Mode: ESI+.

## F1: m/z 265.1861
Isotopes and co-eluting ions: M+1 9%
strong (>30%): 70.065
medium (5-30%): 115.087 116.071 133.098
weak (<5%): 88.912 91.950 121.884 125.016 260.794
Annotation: The ion is C10H25N4O4+. Likely class: Carboxylic acids and derivatives. Confidence 1.00. Elutes at 17.2 min. Energy setting: 53.
Peak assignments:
70.065 = C4H8N+
115.087 = C5H11N2O+
116.071 = C5H10NO2+
133.098 = C5H13N2O2+
Candidates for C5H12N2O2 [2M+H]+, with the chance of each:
Ornithine, NCCCC(N)C(=O)O, p=0.30
none of these, p=0.70

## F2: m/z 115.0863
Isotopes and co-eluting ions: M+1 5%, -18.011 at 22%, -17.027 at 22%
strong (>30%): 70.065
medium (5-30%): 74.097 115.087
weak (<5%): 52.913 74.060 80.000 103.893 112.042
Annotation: C5H11N2O+; most likely C5H10N2O as [M+H]+. No structure assigned. Confidence 0.93. Elutes at 17.5 min. Energy setting: 53.
Peak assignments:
70.065 = C4H8N+ (CH3NO lost)
74.060 = C3H8NO+ (C2H3N lost)
115.087 = C5H11N2O+ (precursor)
Candidates, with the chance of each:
prolinamide, NC(=O)C1CCCN1 as [M+H]+, p=0.21
Ornithine, NCCCC(N)C(=O)O as [M+H-H2O]+, p=0.11
3-aminopiperidin-2-one, NC1CCCNC1=O as [M+H]+, p=0.09
none of these, p=0.59

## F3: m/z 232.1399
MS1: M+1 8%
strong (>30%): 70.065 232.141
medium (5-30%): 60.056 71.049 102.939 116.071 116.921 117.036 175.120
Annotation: C8H18N5O3+; most likely C8H17N5O3 as [M+H]+. No structure assigned. Likely class: Carboxylic acids and derivatives. Confidence 0.95. Elutes at 18.1 min. Energy setting: 53.
Peak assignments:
70.065 = C4H8N+
71.049 = C4H7O+
116.071 = C5H10NO2+
175.120 = C6H15N4O2+ (C2H3NO lost)
232.141 = C8H18N5O3+ (precursor)

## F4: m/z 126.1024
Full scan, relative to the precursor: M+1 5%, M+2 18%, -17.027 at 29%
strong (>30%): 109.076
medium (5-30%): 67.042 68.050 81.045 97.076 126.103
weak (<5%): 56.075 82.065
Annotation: C6H12N3+; most likely C6H11N3 as [M+H]+. No structure assigned. Likely class: Organonitrogen compounds. Confidence 1.00. Elutes at 18.7 min. Energy setting: 53.
Peak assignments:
68.050 = C4H6N+ (C2H6N2 lost)
81.045 = C4H5N2+ (C2H7N lost)
82.065 = C5H8N+ (CH4N2 lost)
97.076 = C5H9N2+ (CH3N lost)
109.076 = C6H9N2+ (NH3 lost)
126.103 = C6H12N3+ (precursor)

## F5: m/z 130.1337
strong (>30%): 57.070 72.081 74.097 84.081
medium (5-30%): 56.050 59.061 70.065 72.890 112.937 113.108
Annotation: C6H16N3+; most likely C6H15N3 as [M+H]+. No structure assigned. Likely class: Organonitrogen compounds. Confidence 0.98. Elutes at 18.7 min. Energy setting: 53.
Peak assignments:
56.050 = C3H6N+ (C3H10N2 lost)
57.070 = C4H9+ (C2H7N3 lost)
59.061 = C2H7N2+ (C4H9N lost)
70.065 = C4H8N+ (C2H8N2 lost)
72.081 = C4H10N+ (C2H6N2 lost)
74.097 = C4H12N+ (C2H4N2 lost)
84.081 = C5H10N+ (CH6N2 lost)
113.108 = C6H13N2+ (NH3 lost)
Candidates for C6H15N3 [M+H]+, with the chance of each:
N=CCNCCCCN (in silico), p=0.20
none of these, p=0.80

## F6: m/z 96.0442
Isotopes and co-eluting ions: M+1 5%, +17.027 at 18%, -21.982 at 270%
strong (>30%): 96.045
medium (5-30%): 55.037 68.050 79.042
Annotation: The ion is C5H6NO+. Possibly formed in the source. Confidence 1.00. Elutes at 18.8 min. Energy setting: 53.
Peak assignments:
68.050 = C4H6N+ (CO lost)
79.042 = C5H5N+•
96.045 = C5H6NO+ (precursor)

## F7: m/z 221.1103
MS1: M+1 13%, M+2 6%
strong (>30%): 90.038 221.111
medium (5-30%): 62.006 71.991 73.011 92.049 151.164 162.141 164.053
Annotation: C12H17N2S+; most likely C12H16N2S as [M+H]+. No structure assigned. Likely class: Benzene and substituted derivatives. Confidence 0.97. Elutes at 18.8 min. Energy setting: 53.
Peak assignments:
62.006 = CH4NS+
71.991 = C2H2NS+
73.011 = C3H5S+
90.038 = C3H8NS+
164.053 = C9H10NS+ (C3H7N lost)
221.111 = C12H17N2S+ (precursor)
Candidates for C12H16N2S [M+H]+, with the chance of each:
Xylazine, Cc1cccc(C)c1NC1=NCCCS1, p=0.49
none of these, p=0.51

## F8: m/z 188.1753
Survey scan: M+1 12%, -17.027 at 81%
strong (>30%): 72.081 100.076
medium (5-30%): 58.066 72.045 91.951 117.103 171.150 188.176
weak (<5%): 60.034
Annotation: [M+H]+ of C9H21N3O. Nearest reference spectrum N1-Acetylspermidine, C(CNCCCCN)CNC(C)=O; the fit is partial, so an isomer is as likely. Class: Carboximidic acids and derivatives. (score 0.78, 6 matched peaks). Elutes at 19.1 min. Energy setting: 53.
Peak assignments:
58.066 = C3H8N+
72.045 = C3H6NO+
72.081 = C4H10N+
100.076 = C5H10NO+ (C4H12N2 lost)
117.103 = C5H13N2O+ (C4H9N lost)
171.150 = C9H19N2O+ (NH3 lost)
188.176 = C9H22N3O+ (precursor)

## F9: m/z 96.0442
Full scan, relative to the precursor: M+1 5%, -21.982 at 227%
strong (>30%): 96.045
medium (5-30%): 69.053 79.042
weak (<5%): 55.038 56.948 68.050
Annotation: The ion is C5H6NO+. Confidence 1.00. Elutes at 19.6 min. Energy setting: 53.
Peak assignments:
68.050 = C4H6N+ (CO lost)
79.042 = C5H5N+•
96.045 = C5H6NO+ (precursor)
Candidates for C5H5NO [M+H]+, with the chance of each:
Pyridine-N-oxide, [O-][n+]1ccccc1, p=0.30
N-cyclopenta-2,4-dien-1-ylidenehydroxylamine, ON=C1C=CC=C1, p=0.23
none of these, p=0.47

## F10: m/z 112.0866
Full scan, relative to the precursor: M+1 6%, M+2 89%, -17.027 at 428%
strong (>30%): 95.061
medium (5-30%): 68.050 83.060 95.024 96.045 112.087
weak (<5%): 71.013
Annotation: The ion is C5H10N3+. Possibly formed in the source. Confidence 1.00. Elutes at 20.2 min. Energy setting: 53.
Peak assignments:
68.050 = C4H6N+ (CH4N2 lost)
83.060 = C4H7N2+ (CH3N lost)
95.061 = C5H7N2+ (NH3 lost)
112.087 = C5H10N3+ (precursor)

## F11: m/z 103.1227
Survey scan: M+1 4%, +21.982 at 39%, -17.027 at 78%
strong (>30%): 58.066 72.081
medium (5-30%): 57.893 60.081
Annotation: C5H15N2+; most likely C5H14N2 as [M+H]+. No structure assigned. Likely class: Organonitrogen compounds. Confidence 0.98. Elutes at 20.3 min. Energy setting: 53.
Peak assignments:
58.066 = C3H8N+ (C2H7N lost)
60.081 = C3H10N+ (C2H5N lost)
72.081 = C4H10N+ (CH5N lost)

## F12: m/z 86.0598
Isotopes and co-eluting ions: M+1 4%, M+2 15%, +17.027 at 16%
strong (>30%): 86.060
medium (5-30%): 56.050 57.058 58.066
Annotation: The ion is C4H8NO+. Confidence 1.00. Elutes at 21.2 min. Energy setting: 53.
Peak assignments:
56.050 = C3H6N+ (CH2O lost)
58.066 = C3H8N+ (CO lost)
86.060 = C4H8NO+ (precursor)

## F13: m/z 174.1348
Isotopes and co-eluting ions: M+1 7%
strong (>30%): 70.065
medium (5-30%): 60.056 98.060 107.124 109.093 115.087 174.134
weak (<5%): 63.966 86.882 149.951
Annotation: C6H16N5O+; most likely C6H15N5O as [M+H]+. No structure assigned. Confidence 0.95. Elutes at 22.1 min. Energy setting: 53.
Peak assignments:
70.065 = C4H8N+
115.087 = C5H11N2O+ (CH5N3 lost)
174.134 = C6H16N5O+ (precursor)
Candidates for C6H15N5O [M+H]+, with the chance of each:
2-amino-5-carbamimidamidopentanimidic acid, N=C(N)NCCCC(N)C(N)=O, p=0.44
none of these, p=0.56

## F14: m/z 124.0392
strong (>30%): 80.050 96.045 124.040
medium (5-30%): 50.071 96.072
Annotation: C6H6NO2+; most likely C6H5NO2 as [M+H]+. No structure assigned. Likely class: Pyridines and derivatives. Confidence 0.93. Elutes at 23.6 min. Energy setting: 53.
Peak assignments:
80.050 = C5H6N+ (CO2 lost)
96.045 = C5H6NO+ (CO lost)
124.040 = C6H6NO2+ (precursor)
Candidates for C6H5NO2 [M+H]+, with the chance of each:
nicotinic acid, O=C(O)c1cccnc1, p=0.48
Isonicotinic acid, O=C(O)c1ccncc1, p=0.24
none of these, p=0.28

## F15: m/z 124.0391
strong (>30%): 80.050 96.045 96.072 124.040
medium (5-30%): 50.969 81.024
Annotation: C6H6NO2+; most likely C6H5NO2 as [M+H]+. No structure assigned. Likely class: Pyridines and derivatives. Confidence 0.90. Elutes at 25.5 min. Energy setting: 53.
Peak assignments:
80.050 = C5H6N+ (CO2 lost)
96.045 = C5H6NO+ (CO lost)
124.040 = C6H6NO2+ (precursor)
Candidates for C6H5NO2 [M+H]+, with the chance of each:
nicotinic acid, O=C(O)c1cccnc1, p=0.48
Isonicotinic acid, O=C(O)c1ccncc1, p=0.21
none of these, p=0.31

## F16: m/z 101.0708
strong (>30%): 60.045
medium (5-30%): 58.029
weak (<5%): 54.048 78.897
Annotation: The ion is C4H9N2O+. Confidence 0.99. Elutes at 28.9 min. Energy setting: 53.
Peak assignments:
58.029 = C2H4NO+ (C2H5N lost)
60.045 = C2H6NO+ (C2H3N lost)

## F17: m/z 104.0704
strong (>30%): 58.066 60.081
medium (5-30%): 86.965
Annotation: C4H10NO2+; most likely C4H9NO2 as [M+H]+. No structure assigned. Confidence 0.95. Elutes at 30.3 min. Energy setting: 53.
Peak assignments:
58.066 = C3H8N+ (CH2O2 lost)
60.081 = C3H10N+ (CO2 lost)
Candidates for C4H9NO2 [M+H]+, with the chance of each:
N-Ethylglycine, CCNCC(=O)O, p=0.33
Dimethylglycine, CN(C)CC(=O)O, p=0.09
3-amino-1-hydroxybutan-2-one, CC(N)C(=O)CO, p=0.04
none of these, p=0.54

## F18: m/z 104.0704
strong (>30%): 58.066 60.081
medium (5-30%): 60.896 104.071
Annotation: C4H10NO2+; most likely C4H9NO2 as [M+H]+. No structure assigned. Confidence 0.93. Elutes at 31.2 min. Energy setting: 53.
Peak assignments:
58.066 = C3H8N+ (CH2O2 lost)
60.081 = C3H10N+ (CO2 lost)
104.071 = C4H10NO2+ (precursor)
Candidates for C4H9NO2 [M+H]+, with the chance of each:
N-Ethylglycine, CCNCC(=O)O, p=0.30
Dimethylglycine, CN(C)CC(=O)O, p=0.09
3-amino-1-hydroxybutan-2-one, CC(N)C(=O)CO, p=0.04
none of these, p=0.57

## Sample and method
Sample origin: Rattus norvegicus
Acquired on: Thermo Q Exactive Orbitrap
Study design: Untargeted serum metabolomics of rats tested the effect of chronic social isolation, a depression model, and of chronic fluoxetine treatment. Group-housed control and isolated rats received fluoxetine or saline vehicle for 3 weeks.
Time: 3 weeks treatment
Dose: 15 mg/kg/day
Treatment: fluoxetine
Health: control (group housed)
Material: serum
Project: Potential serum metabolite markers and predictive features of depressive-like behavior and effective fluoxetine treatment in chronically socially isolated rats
